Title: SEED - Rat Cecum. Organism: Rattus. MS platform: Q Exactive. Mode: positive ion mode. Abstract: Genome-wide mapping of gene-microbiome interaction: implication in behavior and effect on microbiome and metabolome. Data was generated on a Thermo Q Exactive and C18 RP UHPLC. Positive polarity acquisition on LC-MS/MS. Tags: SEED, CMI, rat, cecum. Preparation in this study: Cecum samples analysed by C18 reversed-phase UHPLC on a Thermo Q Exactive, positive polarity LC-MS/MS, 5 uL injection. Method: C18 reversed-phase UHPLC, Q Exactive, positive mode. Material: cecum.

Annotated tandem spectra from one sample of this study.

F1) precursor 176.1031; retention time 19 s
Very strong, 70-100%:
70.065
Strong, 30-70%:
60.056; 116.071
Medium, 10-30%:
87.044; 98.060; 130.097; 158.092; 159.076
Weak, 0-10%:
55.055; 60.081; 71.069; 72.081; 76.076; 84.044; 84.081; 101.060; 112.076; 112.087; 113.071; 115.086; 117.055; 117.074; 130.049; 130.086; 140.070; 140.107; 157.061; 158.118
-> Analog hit: Arginine | N=C(N)NCCCC(N)C(=O)O | [M+H]+ | delta +0.9840 | +O -HN. So [M+H]+ of C6H13N3O3. Treat the relationship as a lead only.
Fragment ions: 70.065: C4H8N+; 72.081: C4H10N+; 98.060: C5H8NO+ loss of CH6N2O2; 112.087: C5H10N3+ loss of CH2O2 + H2O; 113.071: C5H9N2O+ loss of CH5NO2; 115.086: C5H11N2O+ loss of CH3NO2; 116.071: C5H10NO2+ loss of CH4N2O; 117.055: C5H9O3+ loss of CH5N3; 130.097: C5H12N3O+ loss of CH2O2; 158.092: C6H12N3O2+ loss of H2O; 159.076: C6H11N2O3+ loss of NH3

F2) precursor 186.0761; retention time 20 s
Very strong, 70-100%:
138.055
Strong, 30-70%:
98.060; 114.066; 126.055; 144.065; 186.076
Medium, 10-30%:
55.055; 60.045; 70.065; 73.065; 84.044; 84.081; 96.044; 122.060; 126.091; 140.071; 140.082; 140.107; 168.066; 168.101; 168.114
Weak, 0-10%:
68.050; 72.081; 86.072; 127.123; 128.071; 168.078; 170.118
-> Composition C8H12NO4+; not identified further. Confidence 1.00.
Fragment ions: 55.055: C4H7+; 60.045: C2H6NO+; 68.050: C4H6N+; 70.065: C4H8N+; 72.081: C4H10N+; 73.065: C4H9O+; 84.044: C4H6NO+; 84.081: C5H10N+; 96.044: C5H6NO+ loss of C3H6O3; 98.060: C5H8NO+ loss of C3H4O3; 122.060: C7H8NO+ loss of CH2O2 + H2O; 126.055: C6H8NO2+ loss of C2H4O2; 128.071: C6H10NO2+ loss of C2H2O2; 138.055: C7H8NO2+ loss of CH4O2; 140.071: C7H10NO2+ loss of CH2O2; 144.065: C6H10NO3+ loss of C2H2O; 168.066: C8H10NO3+ loss of H2O; 186.076: C8H12NO4+ (precursor)
Structure candidates, most likely first: 28% N-acetylglucosamine, CC(=O)NC1C(O)OC(CO)C(O)C1O as [M+H-2H2O]+; 7% CC(=O)NC1=CC(O)C(CO)OC1O as [M+H-H2O]+; 6% CC(=O)NC1C2OCC(O2)C(O)C1O as [M+H-H2O]+; 5% N-Acetyl-D-Mannosamine, CC(=O)NC(C=O)C(O)C(O)C(O)CO as [M+H-2H2O]+; 3% CC(=O)NC1C(O)OC2COC1C2O as [M+H-H2O]+; 51% other

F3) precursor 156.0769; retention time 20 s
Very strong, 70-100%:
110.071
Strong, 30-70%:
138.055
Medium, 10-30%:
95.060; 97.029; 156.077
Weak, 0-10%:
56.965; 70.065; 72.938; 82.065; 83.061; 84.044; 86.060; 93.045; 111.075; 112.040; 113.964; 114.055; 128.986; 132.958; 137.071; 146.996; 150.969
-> [M+H]+ of C6H9N3O2: histidine, NC(Cc1c[nH]cn1)C(=O)O. Class: Carboxylic acids and derivatives. Confidence 0.94.
Fragment ions: 84.044: C4H6NO+ loss of C2H4N2O; 95.060: C5H7N2+ loss of CH3NO2; 97.029: C5H5O2+ loss of CH5N3; 110.071: C5H8N3+ histidine immonium; 156.077: C6H10N3O2+ (precursor)
Structure candidates for C6H9N3O2 [M+H]+, most likely first: 94% histidine, NC(Cc1c[nH]cn1)C(=O)O; 6% other

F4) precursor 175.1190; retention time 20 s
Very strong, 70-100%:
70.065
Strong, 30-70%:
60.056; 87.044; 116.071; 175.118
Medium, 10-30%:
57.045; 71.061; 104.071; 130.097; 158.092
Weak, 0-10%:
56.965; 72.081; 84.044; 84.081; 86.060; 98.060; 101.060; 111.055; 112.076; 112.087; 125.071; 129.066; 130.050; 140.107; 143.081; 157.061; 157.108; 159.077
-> Formula C6H14N4O2, ion [M+H]+. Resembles Arginine (N=C(N)NCCCC(N)C(=O)O) but not peak for peak; possibly an isomer. Class: Organic acids and derivatives > Carboxylic acids and derivatives.
Fragment ions: 70.065: C4H8N+; 72.081: C4H10N+; 98.060: C5H8NO+ loss of CH7N3O; 112.087: C5H10N3+ loss of CH5NO2; 116.071: C5H10NO2+ loss of CH5N3; 130.097: C5H12N3O+ loss of CH3NO; 157.108: C6H13N4O+ loss of H2O; 158.092: C6H12N3O2+ loss of NH3; 175.118: C6H15N4O2+ (precursor)

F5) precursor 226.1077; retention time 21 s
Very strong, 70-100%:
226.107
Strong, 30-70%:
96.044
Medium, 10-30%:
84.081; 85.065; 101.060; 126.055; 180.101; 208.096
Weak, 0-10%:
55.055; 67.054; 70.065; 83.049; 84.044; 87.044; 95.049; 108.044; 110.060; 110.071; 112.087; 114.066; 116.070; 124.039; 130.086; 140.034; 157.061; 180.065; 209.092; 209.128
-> Composition C11H16NO4+; not identified further. Confidence 0.96.
Fragment ions: 55.055: C4H7+; 67.054: C5H7+; 70.065: C4H8N+; 83.049: C5H7O+; 84.044: C4H6NO+; 84.081: C5H10N+; 85.065: C5H9O+; 87.044: C4H7O2+; 96.044: C5H6NO+; 101.060: C5H9O2+; 108.044: C6H6NO+; 116.070: C5H10NO2+; 124.039: C6H6NO2+; 126.055: C6H8NO2+; 130.086: C6H12NO2+ loss of C5H4O2; 140.034: C6H6NO3+ loss of C5H10O; 180.101: C10H14NO2+ loss of CH2O2; 208.096: C11H14NO3+ loss of H2O; 226.107: C11H16NO4+ (precursor)

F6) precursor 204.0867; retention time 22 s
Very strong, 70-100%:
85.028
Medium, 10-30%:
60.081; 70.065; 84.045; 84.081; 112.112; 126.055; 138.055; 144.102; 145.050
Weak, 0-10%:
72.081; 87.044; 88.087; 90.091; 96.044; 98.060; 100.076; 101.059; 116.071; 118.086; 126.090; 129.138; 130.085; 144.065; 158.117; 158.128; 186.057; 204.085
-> Composition C8H14NO5+; not identified further. Confidence 0.99.
Fragment ions: 60.081: C3H10N+; 70.065: C4H8N+; 84.045: C4H6NO+; 84.081: C5H10N+; 85.028: C4H5O2+; 87.044: C4H7O2+; 96.044: C5H6NO+; 100.076: C5H10NO+; 116.071: C5H10NO2+ loss of C3H4O3; 126.055: C6H8NO2+ loss of C2H6O3; 138.055: C7H8NO2+ loss of CH6O3; 144.065: C6H10NO3+ loss of C2H4O2; 145.050: C6H9O4+ loss of C2H5NO; 204.085: C8H14NO5+ (precursor)

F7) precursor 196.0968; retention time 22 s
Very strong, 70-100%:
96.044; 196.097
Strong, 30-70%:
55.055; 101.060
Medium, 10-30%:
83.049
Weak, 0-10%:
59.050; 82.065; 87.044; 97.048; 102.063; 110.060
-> Composition C10H14NO3+; not identified further. Confidence 0.99.
Fragment ions: 55.055: C4H7+; 59.050: C3H7O+; 83.049: C5H7O+; 96.044: C5H6NO+; 101.060: C5H9O2+ loss of C5H5NO; 110.060: C6H8NO+ loss of C4H6O2; 196.097: C10H14NO3+ (precursor)

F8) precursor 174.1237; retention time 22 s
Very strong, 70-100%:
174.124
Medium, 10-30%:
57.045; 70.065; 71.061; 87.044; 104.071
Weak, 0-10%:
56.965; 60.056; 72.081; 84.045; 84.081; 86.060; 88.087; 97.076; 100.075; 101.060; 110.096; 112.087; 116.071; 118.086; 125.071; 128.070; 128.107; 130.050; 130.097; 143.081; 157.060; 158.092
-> Ion C7H16N3O2+, likely [M+H]+ of C7H15N3O2; structure open. Class: Carboxylic acids and derivatives. Confidence 0.93.
Fragment ions: 57.045: C2H5N2+; 70.065: C4H8N+; 71.061: C3H7N2+; 84.045: C4H6NO+ loss of C3H10N2O; 84.081: C5H10N+ loss of C2H6N2O2; 86.060: C4H8NO+ loss of C3H8N2O; 87.044: C4H7O2+ loss of C3H9N3; 88.087: C3H10N3+ loss of C4H6O2; 100.075: C5H10NO+ loss of C2H6N2O; 101.060: C5H9O2+ loss of C2H7N3; 104.071: C4H10NO2+ loss of C3H6N2; 112.087: C5H10N3+ loss of C2H6O2; 116.071: C5H10NO2+ loss of C2H6N2; 118.086: C5H12NO2+ loss of C2H4N2; 125.071: C6H9N2O+ loss of CH7NO; 128.070: C6H10NO2+ loss of CH6N2; 130.097: C5H12N3O+ loss of C2H4O; 143.081: C6H11N2O2+ loss of CH5N; 158.092: C6H12N3O2+ loss of CH4; 174.124: C7H16N3O2+ (precursor)
Structure candidates for C7H15N3O2 [M+H]+, most likely first: 21% CN=C(NC)NCCCC(=O)O (in silico); 79% other

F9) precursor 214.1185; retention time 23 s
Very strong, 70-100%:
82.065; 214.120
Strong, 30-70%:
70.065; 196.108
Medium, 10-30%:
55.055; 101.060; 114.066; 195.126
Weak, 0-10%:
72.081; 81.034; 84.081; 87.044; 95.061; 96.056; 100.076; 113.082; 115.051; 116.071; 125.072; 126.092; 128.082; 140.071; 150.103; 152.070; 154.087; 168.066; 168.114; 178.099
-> Composition C9H16N3O3+; not identified further. Confidence 0.99.
Fragment ions: 55.055: C4H7+; 70.065: C4H8N+; 72.081: C4H10N+; 81.034: C5H5O+; 82.065: C5H8N+; 84.081: C5H10N+; 87.044: C4H7O2+; 95.061: C5H7N2+; 96.056: C4H6N3+; 100.076: C5H10NO+; 101.060: C5H9O2+; 114.066: C4H8N3O+; 115.051: C4H7N2O2+ loss of C5H9NO; 125.072: C6H9N2O+ loss of C3H7NO2; 126.092: C7H12NO+ loss of C2H4N2O2; 128.082: C5H10N3O+ loss of C4H6O2; 150.103: C8H12N3+ loss of CH2O2 + H2O; 152.070: C8H10NO2+ loss of CH6N2O; 154.087: C8H12NO2+ loss of CH4N2O; 168.066: C8H10NO3+ loss of CH6N2; 168.114: C8H14N3O+ loss of CH2O2; 196.108: C9H14N3O2+ loss of H2O; 214.120: C9H16N3O3+ (precursor)

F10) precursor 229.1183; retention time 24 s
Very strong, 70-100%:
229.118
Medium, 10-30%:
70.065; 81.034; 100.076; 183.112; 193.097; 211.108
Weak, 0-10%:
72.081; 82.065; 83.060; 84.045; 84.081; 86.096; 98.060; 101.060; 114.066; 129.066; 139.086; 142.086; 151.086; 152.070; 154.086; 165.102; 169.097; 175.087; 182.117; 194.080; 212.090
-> Composition C10H17N2O4+; not identified further. Confidence 0.99.
Fragment ions: 70.065: C4H8N+; 72.081: C4H10N+; 81.034: C5H5O+; 82.065: C5H8N+; 83.060: C4H7N2+; 84.045: C4H6NO+; 84.081: C5H10N+; 86.096: C5H12N+; 98.060: C5H8NO+; 100.076: C5H10NO+; 101.060: C5H9O2+; 129.066: C5H9N2O2+; 139.086: C7H11N2O+ loss of C3H6O3; 142.086: C7H12NO2+ loss of C3H5NO2; 151.086: C8H11N2O+ loss of C2H6O3; 152.070: C8H10NO2+ loss of C2H7NO2; 154.086: C8H12NO2+ loss of C2H5NO2; 165.102: C9H13N2O+ loss of CH2O2 + H2O; 169.097: C8H13N2O2+ loss of C2H4O2; 175.087: C10H11N2O+ loss of 3 H2O; 183.112: C9H15N2O2+ loss of CH2O2; 193.097: C10H13N2O2+ loss of 2 H2O; 194.080: C10H12NO3+ loss of H2O + NH3; 211.108: C10H15N2O3+ loss of H2O; 229.118: C10H17N2O4+ (precursor)

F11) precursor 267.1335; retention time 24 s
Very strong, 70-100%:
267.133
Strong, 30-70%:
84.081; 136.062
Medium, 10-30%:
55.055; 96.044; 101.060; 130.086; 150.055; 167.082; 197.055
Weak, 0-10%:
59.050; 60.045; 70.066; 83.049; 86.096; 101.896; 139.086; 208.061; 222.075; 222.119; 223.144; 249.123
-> Ion formula probably C13H19N2O4+. This ion alone may not settle the call. Confidence 0.88.
Fragment ions: 55.055: C4H7+; 59.050: C3H7O+; 60.045: C2H6NO+; 70.066: C4H8N+; 83.049: C5H7O+; 84.081: C5H10N+; 86.096: C5H12N+; 96.044: C5H6NO+; 101.060: C5H9O2+; 130.086: C6H12NO2+; 139.086: C7H11N2O+; 150.055: C8H8NO2+; 167.082: C8H11N2O2+; 197.055: C8H9N2O4+ loss of C5H10; 208.061: C10H10NO4+ loss of C3H9N; 223.144: C12H19N2O2+ loss of CO2; 249.123: C13H17N2O3+ loss of H2O; 267.133: C13H19N2O4+ (precursor)

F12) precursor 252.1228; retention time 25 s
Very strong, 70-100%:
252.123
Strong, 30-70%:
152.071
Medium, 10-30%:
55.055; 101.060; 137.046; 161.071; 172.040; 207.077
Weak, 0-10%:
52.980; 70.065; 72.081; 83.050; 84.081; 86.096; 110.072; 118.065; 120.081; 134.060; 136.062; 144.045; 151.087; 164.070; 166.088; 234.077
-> Composition C13H18NO4+; not identified further. Confidence 0.99.
Fragment ions: 55.055: C4H7+; 70.065: C4H8N+; 72.081: C4H10N+; 83.050: C5H7O+; 84.081: C5H10N+; 86.096: C5H12N+; 101.060: C5H9O2+; 118.065: C8H8N+; 120.081: C8H10N+; 134.060: C8H8NO+; 152.071: C8H10NO2+; 164.070: C9H10NO2+ loss of C4H8O2; 172.040: C10H6NO2+ loss of C3H12O2; 252.123: C13H18NO4+ (precursor)

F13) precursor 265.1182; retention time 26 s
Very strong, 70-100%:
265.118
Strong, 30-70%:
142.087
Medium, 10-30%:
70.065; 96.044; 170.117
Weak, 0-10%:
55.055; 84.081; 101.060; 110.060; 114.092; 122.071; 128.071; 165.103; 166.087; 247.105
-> Composition C13H17N2O4+; not identified further. Confidence 0.99.
Fragment ions: 55.055: C4H7+; 70.065: C4H8N+; 84.081: C5H10N+; 96.044: C5H6NO+; 101.060: C5H9O2+; 110.060: C6H8NO+; 114.092: C6H12NO+; 128.071: C6H10NO2+; 142.087: C7H12NO2+; 165.103: C9H13N2O+; 166.087: C9H12NO2+ loss of C4H5NO2; 265.118: C13H17N2O4+ (precursor)

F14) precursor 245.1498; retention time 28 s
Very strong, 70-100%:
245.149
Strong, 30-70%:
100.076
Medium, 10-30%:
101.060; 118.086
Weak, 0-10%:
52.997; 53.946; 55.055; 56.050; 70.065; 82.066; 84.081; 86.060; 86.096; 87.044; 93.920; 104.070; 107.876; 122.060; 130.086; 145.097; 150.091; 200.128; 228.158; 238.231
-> Composition C11H21N2O4+; not identified further. Class: Carboxylic acids and derivatives. Confidence 1.00.
Fragment ions: 55.055: C4H7+; 56.050: C3H6N+; 70.065: C4H8N+; 82.066: C5H8N+; 84.081: C5H10N+; 86.060: C4H8NO+; 86.096: C5H12N+; 87.044: C4H7O2+; 100.076: C5H10NO+; 101.060: C5H9O2+; 104.070: C4H10NO2+; 118.086: C5H12NO2+; 122.060: C7H8NO+; 130.086: C6H12NO2+; 145.097: C6H13N2O2+; 150.091: C9H12NO+ loss of C2H9NO3; 200.128: C10H18NO3+ loss of CH3NO; 245.149: C11H21N2O4+ (precursor)

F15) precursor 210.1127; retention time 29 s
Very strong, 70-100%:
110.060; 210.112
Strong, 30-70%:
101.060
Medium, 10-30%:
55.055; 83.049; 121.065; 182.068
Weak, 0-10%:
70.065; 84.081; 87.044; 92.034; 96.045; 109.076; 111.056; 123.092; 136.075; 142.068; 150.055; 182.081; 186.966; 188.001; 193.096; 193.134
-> Composition C11H16NO3+; not identified further. Confidence 0.99.
Fragment ions: 55.055: C4H7+; 70.065: C4H8N+; 83.049: C5H7O+; 84.081: C5H10N+; 87.044: C4H7O2+; 101.060: C5H9O2+; 110.060: C6H8NO+; 121.065: C8H9O+ loss of C3H7NO2; 136.075: C8H10NO+ loss of C3H6O2; 182.081: C9H12NO3+ loss of C2H4; 210.112: C11H16NO3+ (precursor)
Structure candidates for C11H15NO3 [M+H]+, most likely first: 6% 5-(4-methyl-2-oxo-1-pyridinyl)pentanoic acid, Cc1ccn(CCCCC(=O)O)c(=O)c1; 4% 5-(3-methyl-2-oxo-1-pyridinyl)pentanoic acid, Cc1cccn(CCCCC(=O)O)c1=O; 90% other

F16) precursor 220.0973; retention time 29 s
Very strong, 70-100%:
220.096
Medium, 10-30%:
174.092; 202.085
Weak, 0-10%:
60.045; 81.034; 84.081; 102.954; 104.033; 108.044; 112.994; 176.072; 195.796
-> Composition C12H14NO3+; not identified further. Confidence 0.99.
Fragment ions: 60.045: C2H6NO+; 81.034: C5H5O+; 84.081: C5H10N+; 108.044: C6H6NO+; 174.092: C11H12NO+ loss of CH2O2; 202.085: C12H12NO2+ loss of H2O; 220.096: C12H14NO3+ (precursor)

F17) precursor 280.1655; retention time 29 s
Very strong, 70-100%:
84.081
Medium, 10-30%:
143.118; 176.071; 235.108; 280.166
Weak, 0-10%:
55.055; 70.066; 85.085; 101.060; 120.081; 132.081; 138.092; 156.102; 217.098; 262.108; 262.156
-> Composition C14H22N3O3+; not identified further. Confidence 0.98.
Fragment ions: 84.081: C5H10N+; 143.118: C7H15N2O+; 176.071: C10H10NO2+; 235.108: C12H15N2O3+ loss of C2H7N; 280.166: C14H22N3O3+ (precursor)

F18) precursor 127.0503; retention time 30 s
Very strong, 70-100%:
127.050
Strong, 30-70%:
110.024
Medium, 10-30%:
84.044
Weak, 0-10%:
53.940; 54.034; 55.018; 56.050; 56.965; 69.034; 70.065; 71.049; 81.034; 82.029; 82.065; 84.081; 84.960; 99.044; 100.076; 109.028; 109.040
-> C5H6N2O2, [M+H]+: Thymine or an isomer (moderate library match). c1(O)nc(O)ncc1C. Compound class: Organoheterocyclic compounds / Diazines.
Fragment ions: 54.034: C3H4N+ loss of C2H3NO2; 56.050: C3H6N+ loss of C2HNO2; 82.029: C4H4NO+ loss of CH3NO; 84.044: C4H6NO+ loss of HNCO; 109.040: C5H5N2O+ loss of H2O; 110.024: C5H4NO2+ loss of NH3; 127.050: C5H7N2O2+ (precursor)

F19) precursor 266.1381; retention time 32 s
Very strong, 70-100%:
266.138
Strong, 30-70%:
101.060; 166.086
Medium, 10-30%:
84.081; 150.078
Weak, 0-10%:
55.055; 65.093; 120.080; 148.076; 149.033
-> Composition C14H20NO4+; not identified further. Confidence 0.99.
Fragment ions: 55.055: C4H7+; 84.081: C5H10N+; 101.060: C5H9O2+; 120.080: C8H10N+; 148.076: C9H10NO+; 166.086: C9H12NO2+; 266.138: C14H20NO4+ (precursor)

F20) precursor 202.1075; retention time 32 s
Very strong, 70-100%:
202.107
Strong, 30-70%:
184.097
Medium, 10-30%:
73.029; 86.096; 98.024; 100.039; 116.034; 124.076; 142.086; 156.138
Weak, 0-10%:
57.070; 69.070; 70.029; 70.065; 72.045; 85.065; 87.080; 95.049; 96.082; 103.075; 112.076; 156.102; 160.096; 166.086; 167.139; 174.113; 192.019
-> Composition C9H16NO4+; not identified further. Class: Organooxygen compounds. Confidence 1.00.
Fragment ions: 57.070: C4H9+; 69.070: C5H9+; 70.029: C3H4NO+; 70.065: C4H8N+; 72.045: C3H6NO+; 73.029: C3H5O2+; 85.065: C5H9O+; 86.096: C5H12N+; 87.080: C5H11O+; 95.049: C6H7O+; 96.082: C6H10N+; 98.024: C4H4NO2+; 100.039: C4H6NO2+; 103.075: C5H11O2+ loss of C4H5NO2; 112.076: C6H10NO+ loss of C3H6O3; 116.034: C4H6NO3+ loss of C5H10O; 124.076: C7H10NO+ loss of C2H6O3; 142.086: C7H12NO2+ loss of C2H4O2; 156.102: C8H14NO2+ loss of CH2O2; 160.096: C7H14NO3+ loss of C2H2O; 166.086: C9H12NO2+ loss of 2 H2O; 174.113: C8H16NO3+ loss of CO; 184.097: C9H14NO3+ loss of H2O; 202.107: C9H16NO4+ (precursor)

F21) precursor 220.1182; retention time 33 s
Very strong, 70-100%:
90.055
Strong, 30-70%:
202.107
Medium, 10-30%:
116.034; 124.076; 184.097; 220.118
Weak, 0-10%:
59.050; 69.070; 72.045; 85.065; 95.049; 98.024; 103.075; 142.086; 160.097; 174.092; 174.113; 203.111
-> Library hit: pantothenic acid; C9H17NO5; [M+H]+; CC(C)(CO)C(O)C(=O)NCCC(=O)O. Compound class: Organic oxygen compounds > Organooxygen compounds.
Fragment ions: 59.050: C3H7O+; 69.070: C5H9+; 72.045: C3H6NO+; 85.065: C5H9O+; 90.055: C3H8NO2+; 95.049: C6H7O+; 98.024: C4H4NO2+; 103.075: C5H11O2+ (*C(O)C(C)(C)CO); 116.034: C4H6NO3+ (*C(=O)NCCC(=O)O); 124.076: C7H10NO+ loss of C2H8O4; 142.086: C7H12NO2+ loss of C2H6O3; 160.097: C7H14NO3+ (*CNC(=O)C(O)C(C)(C)CO); 174.113: C8H16NO3+ loss of CH2O2; 184.097: C9H14NO3+ loss of 2 H2O; 202.107: C9H16NO4+ loss of H2O; 220.118: C9H18NO5+ (precursor)

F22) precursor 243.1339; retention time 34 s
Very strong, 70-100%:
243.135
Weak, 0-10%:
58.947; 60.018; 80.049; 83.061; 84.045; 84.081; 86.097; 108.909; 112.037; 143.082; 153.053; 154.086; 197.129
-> Composition C11H19N2O4+; not identified further. Class: Carboxylic acids and derivatives. Confidence 0.93.
Fragment ions: 80.049: C5H6N+; 83.061: C4H7N2+; 84.045: C4H6NO+; 84.081: C5H10N+; 86.097: C5H12N+; 143.082: C6H11N2O2+; 154.086: C8H12NO2+ loss of C3H7NO2; 197.129: C10H17N2O2+ loss of CH2O2; 243.135: C11H19N2O4+ (precursor)
Structure candidates for C11H18N2O4 [M+H]+, most likely first: 16% Pyroglutamylleucine, CC(C)CC(NC(=O)C1CCC(=O)N1)C(=O)O; 84% other
